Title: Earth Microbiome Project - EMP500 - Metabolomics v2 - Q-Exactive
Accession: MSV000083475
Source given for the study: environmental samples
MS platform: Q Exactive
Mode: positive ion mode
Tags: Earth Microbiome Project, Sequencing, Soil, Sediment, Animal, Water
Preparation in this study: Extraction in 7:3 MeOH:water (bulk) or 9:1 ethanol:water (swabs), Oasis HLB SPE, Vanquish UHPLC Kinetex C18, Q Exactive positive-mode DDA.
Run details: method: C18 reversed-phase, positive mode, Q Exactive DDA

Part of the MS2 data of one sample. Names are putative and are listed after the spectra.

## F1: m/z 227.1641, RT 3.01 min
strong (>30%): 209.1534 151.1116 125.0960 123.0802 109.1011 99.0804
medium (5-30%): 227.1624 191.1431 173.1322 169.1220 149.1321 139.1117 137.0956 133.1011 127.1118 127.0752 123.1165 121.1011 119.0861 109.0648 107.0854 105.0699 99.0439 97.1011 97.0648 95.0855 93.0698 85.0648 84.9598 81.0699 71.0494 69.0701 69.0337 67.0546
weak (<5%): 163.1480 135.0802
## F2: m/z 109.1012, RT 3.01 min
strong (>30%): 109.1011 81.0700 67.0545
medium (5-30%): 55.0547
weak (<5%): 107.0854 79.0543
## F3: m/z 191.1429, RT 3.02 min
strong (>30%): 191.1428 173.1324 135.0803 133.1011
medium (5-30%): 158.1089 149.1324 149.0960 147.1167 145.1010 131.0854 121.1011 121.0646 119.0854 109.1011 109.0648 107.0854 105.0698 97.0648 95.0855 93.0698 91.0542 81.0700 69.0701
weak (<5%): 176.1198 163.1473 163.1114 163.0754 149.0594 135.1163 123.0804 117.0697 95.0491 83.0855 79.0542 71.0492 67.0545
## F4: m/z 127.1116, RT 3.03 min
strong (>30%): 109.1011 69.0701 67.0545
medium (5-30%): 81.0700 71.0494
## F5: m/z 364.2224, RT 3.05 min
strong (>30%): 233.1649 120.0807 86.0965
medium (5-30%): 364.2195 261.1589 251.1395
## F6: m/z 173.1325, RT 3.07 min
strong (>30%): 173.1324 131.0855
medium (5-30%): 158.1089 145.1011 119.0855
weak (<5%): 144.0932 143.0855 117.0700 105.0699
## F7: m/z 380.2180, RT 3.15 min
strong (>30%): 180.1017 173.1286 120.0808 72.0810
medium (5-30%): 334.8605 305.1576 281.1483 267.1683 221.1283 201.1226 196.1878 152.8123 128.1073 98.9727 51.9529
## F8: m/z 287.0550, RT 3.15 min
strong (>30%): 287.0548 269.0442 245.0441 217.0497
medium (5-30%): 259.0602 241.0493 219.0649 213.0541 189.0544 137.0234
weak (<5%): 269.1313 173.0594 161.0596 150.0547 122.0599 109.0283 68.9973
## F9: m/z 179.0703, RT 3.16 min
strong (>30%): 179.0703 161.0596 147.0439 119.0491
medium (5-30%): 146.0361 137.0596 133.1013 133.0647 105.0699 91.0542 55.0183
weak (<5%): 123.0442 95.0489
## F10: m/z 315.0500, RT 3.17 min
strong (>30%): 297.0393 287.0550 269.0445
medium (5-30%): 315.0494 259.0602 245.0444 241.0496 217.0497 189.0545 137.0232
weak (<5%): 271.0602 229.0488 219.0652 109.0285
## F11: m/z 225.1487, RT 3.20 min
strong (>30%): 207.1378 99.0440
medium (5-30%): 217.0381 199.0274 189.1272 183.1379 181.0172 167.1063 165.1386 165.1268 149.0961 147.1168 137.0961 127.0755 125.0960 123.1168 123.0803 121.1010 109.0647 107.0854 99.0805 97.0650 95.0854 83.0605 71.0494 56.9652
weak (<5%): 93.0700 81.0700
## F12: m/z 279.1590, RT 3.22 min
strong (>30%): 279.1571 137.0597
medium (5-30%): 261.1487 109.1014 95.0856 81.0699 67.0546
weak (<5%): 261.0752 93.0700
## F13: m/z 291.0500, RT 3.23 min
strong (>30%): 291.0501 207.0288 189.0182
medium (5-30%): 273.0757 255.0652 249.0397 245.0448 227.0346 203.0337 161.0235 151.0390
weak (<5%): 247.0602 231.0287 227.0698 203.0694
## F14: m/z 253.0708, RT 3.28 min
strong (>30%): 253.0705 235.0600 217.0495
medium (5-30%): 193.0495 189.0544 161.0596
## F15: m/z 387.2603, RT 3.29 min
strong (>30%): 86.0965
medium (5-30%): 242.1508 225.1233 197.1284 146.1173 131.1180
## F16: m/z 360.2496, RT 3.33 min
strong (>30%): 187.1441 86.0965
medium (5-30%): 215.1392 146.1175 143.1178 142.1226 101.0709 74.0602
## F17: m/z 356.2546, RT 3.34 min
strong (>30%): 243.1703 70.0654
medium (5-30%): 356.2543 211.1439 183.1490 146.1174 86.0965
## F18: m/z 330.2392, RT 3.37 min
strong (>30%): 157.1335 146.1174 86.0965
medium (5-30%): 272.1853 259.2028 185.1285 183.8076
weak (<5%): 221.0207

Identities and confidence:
F1 (227.1641): Likely formula C13H22O3 ([M+H]+, ion C13H23O3+). (p = 0.88).
Possible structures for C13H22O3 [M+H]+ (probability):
6,6-dimethyl-2,5,10-undecanetrione, CC(=O)CCCC(C)(C)C(=O)CCC(C)=O, p=0.19
other, p=0.81
Peak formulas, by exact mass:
67.0546: C5H7+ (loss of C8H16O3)
69.0337: C4H5O+ (loss of C9H18O2)
69.0701: C5H9+ (loss of C8H14O3)
71.0494: C4H7O+ (loss of C9H16O2)
81.0699: C6H9+ (loss of C7H14O3)
85.0648: C5H9O+ (loss of C8H14O2)
93.0698: C7H9+ (loss of C6H14O3)
95.0855: C7H11+ (loss of C6H12O3)
97.0648: C6H9O+ (loss of C7H14O2)
97.1011: C7H13+ (loss of C6H10O3)
99.0439: C5H7O2+ (loss of C8H16O)
99.0804: C6H11O+ (loss of C7H12O2)
105.0699: C8H9+ (loss of C5H14O3)
107.0854: C8H11+ (loss of C5H12O3)
109.0648: C7H9O+ (loss of C6H14O2)
109.1011: C8H13+ (loss of C5H10O3)
119.0861: C9H11+ (loss of C4H12O3)
123.0802: C8H11O+ (loss of C5H12O2)
123.1165: C9H15+ (loss of C4H8O3)
125.0960: C8H13O+ (loss of C5H10O2)
127.0752: C7H11O2+ (loss of C6H12O)
127.1118: C8H15O+ (loss of C5H8O2)
137.0956: C9H13O+ (loss of C4H10O2)
139.1117: C9H15O+ (loss of C4H8O2)
149.1321: C11H17+ (loss of C2H6O3)
151.1116: C10H15O+ (loss of C3H8O2)
163.1480: C12H19+ (loss of CH2O2 + H2O)
169.1220: C10H17O2+ (loss of C3H6O)
173.1322: C13H17+ (loss of 3 H2O)
191.1431: C13H19O+ (loss of 2 H2O)
209.1534: C13H21O2+ (loss of H2O)
227.1624: C13H23O3+ precursor
F2 (109.1012): Ion formula C8H13+; adduct and structure open.
Peak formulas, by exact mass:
55.0547: C4H7+ (loss of C4H6)
67.0545: C5H7+ (loss of C3H6)
79.0543: C6H7+ (loss of C2H6)
81.0700: C6H9+ (loss of C2H4)
109.1011: C8H13+ precursor
F3 (191.1429): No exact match. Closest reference: Dihydrojasmonic Acid, CCCCCC1C(=O)CCC1CC(=O)O ([M+H-2H2O]+ 177.1274), shifted by +14.0157 (+CH2). (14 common, 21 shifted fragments) Ion formula C13H19O+. Probably one more CH2 (methylated form or homolog); the site is not known. The link is tentative. Possibly an in-source product of F1.
Peak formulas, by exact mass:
67.0545: C5H7+ (loss of C8H12O)
69.0701: C5H9+ (loss of C8H10O)
71.0492: C4H7O+ (loss of C9H12)
79.0542: C6H7+ (loss of C7H12O)
81.0700: C6H9+ (loss of C7H10O)
83.0855: C6H11+ (loss of C7H8O)
91.0542: C7H7+ (loss of C6H12O)
93.0698: C7H9+ (loss of C6H10O)
95.0491: C6H7O+ (loss of C7H12)
95.0855: C7H11+ (loss of C6H8O)
97.0648: C6H9O+ (loss of C7H10)
105.0698: C8H9+ (loss of C5H10O)
107.0854: C8H11+ (loss of C5H8O)
109.0648: C7H9O+ (loss of C6H10)
109.1011: C8H13+ (loss of C5H6O)
117.0697: C9H9+ (loss of C4H10O)
119.0854: C9H11+ (loss of C4H8O)
121.0646: C8H9O+ (loss of C5H10)
123.0804: C8H11O+ (loss of C5H8)
131.0854: C10H11+ (loss of C3H8O)
135.0803: C9H11O+ (loss of C4H8)
135.1163: C10H15+ (loss of C3H4O)
145.1010: C11H13+ (loss of C2H6O)
147.1167: C11H15+ (loss of C2H4O)
149.0960: C10H13O+ (loss of C3H6)
149.1324: C11H17+ (loss of C2H2O)
158.1089: C12H14+•
163.1114: C11H15O+ (loss of C2H4)
163.1473: C12H19+ (loss of CO)
173.1324: C13H17+ (loss of H2O)
191.1428: C13H19O+ precursor
F4 (127.1116): Ion formula C8H15O+; adduct and structure open. (p = 1.00).
Peak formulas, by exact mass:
67.0545: C5H7+ (loss of C3H8O)
69.0701: C5H9+ (loss of C3H6O)
71.0494: C4H7O+ (loss of C4H8)
81.0700: C6H9+ (loss of C2H6O)
109.1011: C8H13+ (loss of H2O)
F5 (364.2224): Likely formula C19H29N3O4 ([M+H]+, ion C19H30N3O4+).
Peak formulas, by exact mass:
86.0965: C5H12N+
120.0807: C8H10N+
233.1649: C14H21N2O+ (loss of C5H9NO3)
251.1395: C13H19N2O3+ (loss of C6H11NO)
261.1589: C15H21N2O2+ (loss of C4H9NO2)
364.2195: C19H30N3O4+ precursor
F6 (173.1325): Ion formula C13H17+; adduct and structure open. (p = 1.00).
Peak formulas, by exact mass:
105.0699: C8H9+ (loss of C5H8)
117.0700: C9H9+ (loss of C4H8)
119.0855: C9H11+ (loss of C4H6)
131.0855: C10H11+ (loss of C3H6)
143.0855: C11H11+ (loss of C2H6)
145.1011: C11H13+ (loss of C2H4)
158.1089: C12H14+•
173.1324: C13H17+ precursor
F7 (380.2180): Likely formula C19H29N3O5 ([M+H]+, ion C19H30N3O5+). Class: Polypeptides.
Peak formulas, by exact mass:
72.0810: C4H10N+
120.0808: C8H10N+
128.1073: C7H14NO+
173.1286: C8H17N2O2+
180.1017: C10H14NO2+
201.1226: C9H17N2O3+ (loss of C10H13NO2)
221.1283: C12H17N2O2+ (loss of C7H13NO3)
F8 (287.0550): Ion formula C15H11O6+; adduct and structure open.
Peak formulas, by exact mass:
68.9973: C3HO2+
109.0283: C6H5O2+ (loss of C9H6O4)
137.0234: C7H5O3+ (loss of C8H6O3)
173.0594: C11H9O2+ (loss of C4H2O4)
189.0544: C11H9O3+ (loss of C4H2O3)
213.0541: C13H9O3+ (loss of C2H2O3)
217.0497: C12H9O4+ (loss of C3H2O2)
241.0493: C14H9O4+ (loss of CH2O2)
245.0441: C13H9O5+ (loss of C2H2O)
259.0602: C14H11O5+ (loss of CO)
269.0442: C15H9O5+ (loss of H2O)
287.0548: C15H11O6+ precursor
F9 (179.0703): [M+H]+ of Coniferyl aldehyde (C10H10O3); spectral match. COc1cc(C=CC=O)ccc1O. (Benzenoids > Phenols).
Peak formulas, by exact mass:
55.0183: C3H3O+ (loss of C7H8O2)
91.0542: C7H7+ benzyl/tropylium
95.0489: C6H7O+ (loss of C4H4O2)
105.0699: C8H9+ (loss of C2H2O3)
119.0491: C8H7O+ (loss of C2H4O2)
123.0442: C7H7O2+ (piece *c1ccc(O)c(OC)c1)
133.0647: C9H9O+ (loss of CH2O2)
137.0596: C8H9O2+ (loss of C2H2O)
147.0439: C9H7O2+ coumaroyl acylium
161.0596: C10H9O2+ (loss of H2O)
179.0703: C10H11O3+ precursor
F10 (315.0500): Likely formula C16H10O7 ([M+H]+, ion C16H11O7+).
Peak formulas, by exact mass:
109.0285: C6H5O2+
137.0232: C7H5O3+ (loss of C9H6O4)
217.0497: C12H9O4+ (loss of C4H2O3)
229.0488: C13H9O4+ (loss of C3H2O3)
241.0496: C14H9O4+ (loss of C2H2O3)
245.0444: C13H9O5+ (loss of C3H2O2)
259.0602: C14H11O5+ (loss of C2O2)
269.0445: C15H9O5+ (loss of CH2O2)
271.0602: C15H11O5+ (loss of CO2)
287.0550: C15H11O6+ (loss of CO)
297.0393: C16H9O6+ (loss of H2O)
315.0494: C16H11O7+ precursor
F11 (225.1487): Ion formula C13H21O3+; adduct and structure open. (p = 1.00).
Peak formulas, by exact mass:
71.0494: C4H7O+ (loss of C9H14O2)
81.0700: C6H9+ (loss of C7H12O3)
93.0700: C7H9+ (loss of C6H12O3)
95.0854: C7H11+ (loss of C6H10O3)
97.0650: C6H9O+ (loss of C7H12O2)
99.0440: C5H7O2+ (loss of C8H14O)
99.0805: C6H11O+ (loss of C7H10O2)
107.0854: C8H11+ (loss of C5H10O3)
109.0647: C7H9O+ (loss of C6H12O2)
123.0803: C8H11O+ (loss of C5H10O2)
123.1168: C9H15+ (loss of C4H6O3)
125.0960: C8H13O+ (loss of C5H8O2)
127.0755: C7H11O2+ (loss of C6H10O)
137.0961: C9H13O+ (loss of C4H8O2)
147.1168: C11H15+ (loss of C2H6O3)
149.0961: C10H13O+ (loss of C3H8O2)
165.1268: C11H17O+ (loss of C2H4O2)
167.1063: C10H15O2+ (loss of C3H6O)
183.1379: C11H19O2+ (loss of C2H2O)
189.1272: C13H17O+ (loss of 2 H2O)
207.1378: C13H19O2+ (loss of H2O)
F12 (279.1590): Ion formula C16H23O4+; adduct and structure open.
Peak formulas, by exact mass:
67.0546: C5H7+
81.0699: C6H9+ (loss of C10H14O4)
93.0700: C7H9+ (loss of C9H14O4)
95.0856: C7H11+ (loss of C9H12O4)
109.1014: C8H13+ (loss of C8H10O4)
137.0597: C8H9O2+ (loss of C8H14O2)
261.1487: C16H21O3+ (loss of H2O)
279.1571: C16H23O4+ precursor
F13 (291.0500): Ion formula C14H11O7+; adduct and structure open.
Peak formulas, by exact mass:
151.0390: C8H7O3+ (loss of C6H4O4)
161.0235: C9H5O3+ (loss of C5H6O4)
203.0337: C11H7O4+ (loss of C3H4O3)
203.0694: C12H11O3+ (loss of C2O4)
207.0288: C10H7O5+ (loss of C4H4O2)
227.0346: C13H7O4+ (loss of CH2O2 + H2O)
231.0287: C12H7O5+ (loss of C2H4O2)
245.0448: C13H9O5+ (loss of CH2O2)
247.0602: C13H11O5+ (loss of CO2)
249.0397: C12H9O6+ (loss of C2H2O)
291.0501: C14H11O7+ precursor
F14 (253.0708): Likely formula C12H12O6 ([M+H]+, ion C12H13O6+).
Peak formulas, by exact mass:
161.0596: C10H9O2+ (loss of C2H4O4)
189.0544: C11H9O3+ (loss of CH2O2 + H2O)
193.0495: C10H9O4+ (loss of C2H4O2)
217.0495: C12H9O4+ (loss of 2 H2O)
235.0600: C12H11O5+ (loss of H2O)
253.0705: C12H13O6+ precursor
F15 (387.2603): Likely formula C18H34N4O5 ([M+H]+, ion C18H35N4O5+). (p = 0.97).
Peak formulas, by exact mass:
86.0965: C5H12N+
131.1180: C6H15N2O+
146.1173: C7H16NO2+
197.1284: C10H17N2O2+ (loss of C8H18N2O3)
225.1233: C11H17N2O3+ (loss of C7H18N2O2)
F16 (360.2496): Likely formula C17H33N3O5 ([M+H]+, ion C17H34N3O5+). Class: Polypeptides. (p = 1.00).
Peak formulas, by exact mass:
74.0602: C3H8NO+
86.0965: C5H12N+
101.0709: C4H9N2O+
142.1226: C8H16NO+
143.1178: C7H15N2O+
146.1175: C7H16NO2+
187.1441: C9H19N2O2+ (loss of C8H15NO3)
215.1392: C10H19N2O3+ (loss of C7H15NO2)
F17 (356.2546): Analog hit: diprotin A | CCC(C)C(N)C(=O)N1CCCC1C(=O)NC(C(=O)O)C(C)CC | [M+H]+ | delta +14.0157 | +CH2. 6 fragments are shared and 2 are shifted. So [M+H]+ of C18H33N3O4. Reads as one more CH2 (methylated form or homolog).
Peak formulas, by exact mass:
70.0654: C4H8N+
86.0965: C5H12N+
146.1174: C7H16NO2+
183.1490: C10H19N2O+ (loss of C8H15NO3)
211.1439: C11H19N2O2+ (loss of C7H15NO2)
243.1703: C12H23N2O3+ (loss of C6H11NO)
356.2543: C18H34N3O4+ precursor
F18 (330.2392): Likely formula C16H31N3O4 ([M+H]+, ion C16H32N3O4+). Class: Polypeptides. (p = 0.99).
Peak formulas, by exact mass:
86.0965: C5H12N+
146.1174: C7H16NO2+ (loss of C9H16N2O2)
157.1335: C8H17N2O+ (loss of C8H15NO3)
185.1285: C9H17N2O2+ (loss of C7H15NO2)
272.1853: C14H26NO4+ (loss of C2H6N2)
